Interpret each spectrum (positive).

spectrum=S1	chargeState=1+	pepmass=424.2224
1. 84.0810: 34 C5H10N+
2. 91.0547: 2
3. 104.0526: 3
4. 105.0700: 9 C8H9+
5. 120.0808: 30 C8H10N+
6. 132.0809: 12 C9H10N+
7. 134.0965: 2
8. 152.0710: 7 C8H10NO2+
9. 166.0869: 8 C9H12NO2+
10. 174.1279: 76 C12H16N+
11. 194.1905: 3
12. 206.1004: 3
13. 220.1337: 2
14. 231.1496: 82 C14H19N2O+
15. 231.1730: 3
16. 251.1215: 7
17. 259.1440: 42 C15H19N2O2+
18. 265.1554: 3
19. 277.1544: 100 C15H21N2O3+
20. 424.2212: 34 precursor
Call: Composition C24H30N3O4+; not identified further. Likely class: Carboxylic acids and derivatives. (p = 0.96). Observed at 3.6 min.

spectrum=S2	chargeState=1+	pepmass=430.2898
1. 84.0446: 8 C4H6NO+
2. 86.0966: 100 C5H12N+
3. 102.0552: 7 C4H8NO2+
4. 114.0552: 4 C5H8NO2+
5. 129.0660: 5 C5H9N2O2+
6. 132.1021: 2
7. 140.1435: 78 C9H18N+
8. 141.0660: 2
9. 170.1179: 2
10. 188.1647: 70 C10H22NO2+
11. 197.1285: 23 C10H17N2O2+
12. 215.1394: 44 C10H19N2O3+
13. 225.1243: 6 C11H17N2O3+
14. 243.1341: 17 C11H19N2O4+
15. 253.2274: 48 C15H29N2O+
16. 281.2226: 14 C16H29N2O2+
17. 317.1881: 3
Call: Ion C21H40N3O6+, likely [M+H]+ of C21H39N3O6; structure open. Likely class: Polypeptides. (p = 0.92). Observed at 3.7 min.

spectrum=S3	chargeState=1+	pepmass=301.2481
1. 86.0966: 100 C5H12N+
2. 132.1021: 3
3. 188.1646: 63 C10H22NO2+
4. 199.1807: 12 C11H23N2O+
5. 227.1762: 3
6. 301.2492: 8 precursor
Call: Ion C16H33N2O3+, likely [M+H]+ of C16H32N2O3; structure open. Likely class: Carboxylic acids and derivatives. (p = 1.00). Observed at 3.7 min.
Ranked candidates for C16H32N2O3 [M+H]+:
- 0.15 CCCCOC(=O)C(CC(C)C)NC(=O)C(N)CC(C)C (in silico)
- 0.85 other

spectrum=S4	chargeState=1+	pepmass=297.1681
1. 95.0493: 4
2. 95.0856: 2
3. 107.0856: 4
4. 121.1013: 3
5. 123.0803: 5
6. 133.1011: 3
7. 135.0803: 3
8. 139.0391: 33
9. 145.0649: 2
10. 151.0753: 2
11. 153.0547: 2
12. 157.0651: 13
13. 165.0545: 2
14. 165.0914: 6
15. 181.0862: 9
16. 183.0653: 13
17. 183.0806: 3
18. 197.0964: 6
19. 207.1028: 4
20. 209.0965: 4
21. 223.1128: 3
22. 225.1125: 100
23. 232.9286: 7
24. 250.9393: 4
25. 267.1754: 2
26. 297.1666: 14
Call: Unassigned. Observed at 3.6 min.

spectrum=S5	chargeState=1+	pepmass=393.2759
1. 86.0965: 1
2. 120.0808: 2 C8H10N+
3. 178.1592: 31 C12H20N+
4. 200.1642: 2 C11H22NO2+
5. 218.1545: 9 C14H20NO+
6. 292.2281: 3 C18H30NO2+
7. 303.2413: 2
8. 331.2744: 4 C21H35N2O+ (loss of CH2O3)
9. 347.2704: 4 C21H35N2O2+ (loss of CH2O2)
10. 349.2492: 15 C20H33N2O3+ (loss of C2H4O)
11. 349.2910: 1
12. 393.2750: 100 precursor
Call: Ion formula probably C22H37N2O4+. (p = 0.61). Observed at 3.6 min.

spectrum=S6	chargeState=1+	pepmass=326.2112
1. 79.0545: 2 C6H7+
2. 103.0543: 13 C8H7+
3. 107.0492: 8 C7H7O+
4. 121.0648: 1
5. 131.0493: 14 C9H7O+
6. 149.0600: 1 C9H9O2+
7. 178.1592: 27 C12H20N+
8. 238.2172: 1
9. 326.2115: 100 precursor
Call: Composition C21H28NO2+; not identified further. Likely class: Phenylpropanoic acids. (p = 0.99). Observed at 3.6 min.

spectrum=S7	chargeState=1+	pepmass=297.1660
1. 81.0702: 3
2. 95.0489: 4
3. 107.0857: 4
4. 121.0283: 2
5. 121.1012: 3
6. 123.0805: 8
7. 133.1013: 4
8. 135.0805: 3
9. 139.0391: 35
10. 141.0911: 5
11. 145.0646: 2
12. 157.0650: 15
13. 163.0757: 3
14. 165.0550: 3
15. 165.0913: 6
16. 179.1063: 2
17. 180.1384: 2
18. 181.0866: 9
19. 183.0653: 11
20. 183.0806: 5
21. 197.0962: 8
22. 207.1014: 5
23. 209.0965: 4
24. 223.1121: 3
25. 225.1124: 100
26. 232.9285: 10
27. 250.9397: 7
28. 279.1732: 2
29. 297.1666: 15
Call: Not annotated. Observed at 3.6 min.

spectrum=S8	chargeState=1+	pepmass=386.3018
1. 86.0966: 82 C5H12N+
2. 132.1022: 4
3. 171.1494: 99 C9H19N2O+
4. 174.1491: 19 C9H20NO2+
5. 185.1651: 22 C10H21N2O+
6. 188.1647: 100 C10H22NO2+
7. 199.1442: 42 C10H19N2O2+
8. 213.1601: 11 C11H21N2O2+
9. 287.2327: 9 C15H31N2O3+ (loss of C5H9NO)
Call: Ion C20H40N3O4+, likely [M+H]+ of C20H39N3O4; structure open. Likely class: Polypeptides. (p = 0.99). Observed at 3.8 min.

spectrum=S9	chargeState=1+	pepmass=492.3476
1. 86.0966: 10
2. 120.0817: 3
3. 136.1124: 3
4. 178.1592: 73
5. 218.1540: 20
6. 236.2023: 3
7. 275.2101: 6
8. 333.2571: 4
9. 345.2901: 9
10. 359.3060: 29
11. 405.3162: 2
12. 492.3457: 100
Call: No annotation. Observed at 3.6 min.

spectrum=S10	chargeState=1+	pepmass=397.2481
1. 86.0965: 2 C5H12N+
2. 103.0536: 1
3. 105.0702: 3 C8H9+
4. 111.0525: 1
5. 124.0757: 1 C7H10NO+
6. 130.0859: 1 C6H12NO2+
7. 136.0757: 1 C8H10NO+
8. 136.1123: 19 C9H14N+
9. 173.0401: 1
10. 178.1593: 8 C12H20N+
11. 212.1657: 1 C12H22NO2+
12. 224.1658: 1 C13H22NO2+
13. 248.7678: 1
14. 254.1737: 6
15. 307.7162: 1
16. 348.1872: 1
17. 351.2441: 12 C23H31N2O+ (loss of CH2O2)
18. 397.2486: 100 precursor
Call: Ion formula probably C24H33N2O3+. (p = 0.84). Observed at 3.7 min.
Ranked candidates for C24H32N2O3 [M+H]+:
- 0.12 CC(C)c1cccc(C(C)C)c1NC(=O)NCC1(Cc2ccccc2)OCCO1
- 0.05 C=CCC1C=C(C)CC(CC=C)N1C(=O)CCC1(Cc2ccco2)CCC(=O)N1
- 0.83 other

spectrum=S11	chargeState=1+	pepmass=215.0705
1. 105.0336: 5 C7H5O+
2. 115.0542: 1
3. 116.0707: 2
4. 131.0857: 4 C10H11+ (loss of C3O3)
5. 141.0700: 5 C11H9+ (loss of C2H2O3)
6. 145.0649: 4 C10H9O+ (loss of C3H2O2)
7. 159.0807: 10 C11H11O+ (loss of C2O2)
8. 169.0649: 7 C12H9O+ (loss of CH2O2)
9. 173.0599: 45 C11H9O2+ (loss of C2H2O)
10. 187.0756: 18 C12H11O2+ (loss of CO)
11. 197.0599: 11 C13H9O2+ (loss of H2O)
12. 215.0705: 100 precursor
Call: Composition C13H11O3+; not identified further. (p = 1.00). Observed at 3.8 min.

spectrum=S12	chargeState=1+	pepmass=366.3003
1. 136.1123: 9 C9H14N+
2. 150.1280: 3
3. 178.1592: 12 C12H20N+
4. 179.1634: 7
5. 222.1861: 2
6. 250.1802: 31 C15H24NO2+
7. 252.1958: 8 C15H26NO2+
8. 268.1907: 76 C15H26NO3+ (loss of C7H14)
9. 294.2425: 100 C18H32NO2+ (loss of C4H8O)
10. 366.3008: 74 precursor
Call: Composition C22H40NO3+; not identified further. (p = 0.99). Observed at 3.8 min.

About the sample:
Source: Amycolatopsis
Instrument: Q-Exactive
Preparation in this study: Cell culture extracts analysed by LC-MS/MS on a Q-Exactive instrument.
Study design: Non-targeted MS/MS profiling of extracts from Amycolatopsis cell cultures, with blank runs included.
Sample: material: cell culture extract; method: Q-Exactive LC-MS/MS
Data set: Amycolatopsis Extracts
Tags: Amycolatopsis, LC-MS/MS, extracts
